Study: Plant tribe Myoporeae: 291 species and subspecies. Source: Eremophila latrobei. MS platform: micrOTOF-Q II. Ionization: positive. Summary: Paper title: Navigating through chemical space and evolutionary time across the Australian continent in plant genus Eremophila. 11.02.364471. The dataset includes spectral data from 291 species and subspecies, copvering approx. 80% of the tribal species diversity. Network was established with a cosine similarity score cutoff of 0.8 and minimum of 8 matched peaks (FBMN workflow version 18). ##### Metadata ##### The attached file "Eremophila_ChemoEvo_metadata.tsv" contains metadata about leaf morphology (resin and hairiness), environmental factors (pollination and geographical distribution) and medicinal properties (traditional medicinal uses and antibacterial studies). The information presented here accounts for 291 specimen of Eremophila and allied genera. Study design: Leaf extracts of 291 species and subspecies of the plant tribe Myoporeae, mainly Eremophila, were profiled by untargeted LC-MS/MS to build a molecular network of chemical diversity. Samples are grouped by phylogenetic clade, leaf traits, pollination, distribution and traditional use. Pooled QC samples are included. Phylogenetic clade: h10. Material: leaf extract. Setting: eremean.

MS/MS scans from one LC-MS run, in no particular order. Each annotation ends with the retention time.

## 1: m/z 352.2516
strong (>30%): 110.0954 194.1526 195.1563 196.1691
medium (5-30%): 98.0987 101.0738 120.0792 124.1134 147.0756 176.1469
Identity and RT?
The ion is C20H34NO4+. RT = 0.9 min.
Annotated peaks: 110.0954 = C7H12N+ | 120.0792 = C8H10N+ | 124.1134 = C8H14N+ | 194.1526 = C12H20NO+ (C8H14O3 lost) | 196.1691 = C12H22NO+ (C8H12O3 lost)

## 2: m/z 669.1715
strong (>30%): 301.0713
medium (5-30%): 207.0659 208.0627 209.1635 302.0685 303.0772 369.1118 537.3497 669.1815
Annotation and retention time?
C33H33O15+; most likely C33H32O15 as [M+H]+. No structure assigned. Class: Flavonoids. RT = 8.0 min.
Candidates for C33H32O15 [M+H]+, with the chance of each: COc1cc(C=CC(=O)OCC2OC(Oc3cc4oc(-c5ccc(O)cc5)cc(=O)c4c(O)c3OC)C(O)C(O)C2O)cc(OC)c1O (0.19) | COc1cc(-c2cc(=O)c3c(O)cc(OC4OC(COC(=O)C=Cc5cc(OC)c(O)c(OC)c5)C(O)C(O)C4O)cc3o2)ccc1O (in silico) (0.08) | none of these (0.73)
Annotated peaks: 207.0659 = C11H11O4+ | 301.0713 = C16H13O6+ | 369.1118 = C24H17O4+ | 669.1815 = C33H33O15+ precursor

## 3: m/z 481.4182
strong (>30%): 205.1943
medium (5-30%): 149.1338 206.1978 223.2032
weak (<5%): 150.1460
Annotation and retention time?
The ion is C30H57O4+. RT = 11.4 min.
Candidates for C15H28O2 [2M+H]+, with the chance of each: CC(C)(O)C1CCC2(C)CCCC(C)(O)C2C1 (0.08) | 4-[2-(4-hydroxycyclohexyl)propan-2-yl]cyclohexan-1-ol, CC(C)(C1CCC(O)CC1)C1CCC(O)CC1 (0.06) | none of these (0.86)
Annotated peaks: 149.1338 = C11H17+ | 205.1943 = C15H25+ | 223.2032 = C15H27O+

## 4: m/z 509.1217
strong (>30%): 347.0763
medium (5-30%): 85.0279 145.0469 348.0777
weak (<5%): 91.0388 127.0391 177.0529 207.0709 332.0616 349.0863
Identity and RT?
C23H25O13+; most likely C23H24O13 as [M+H]+. No structure assigned. Class: Flavonoids. RT = 6.7 min.
Annotated peaks: 85.0279 = C4H5O2+ | 127.0391 = C6H7O3+ | 347.0763 = C17H15O8+ (C6H10O5 lost)

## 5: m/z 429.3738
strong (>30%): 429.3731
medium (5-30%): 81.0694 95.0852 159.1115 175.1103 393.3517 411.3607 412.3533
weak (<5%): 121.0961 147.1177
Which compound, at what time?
The ion is C29H49O2+. RT = 24.4 min.
Annotated peaks: 81.0694 = C6H9+ | 95.0852 = C7H11+ | 147.1177 = C11H15+ | 175.1103 = C12H15O+ | 393.3517 = C29H45+ (2 H2O lost) | 411.3607 = C29H47O+ (H2O lost) | 429.3731 = C29H49O2+ precursor
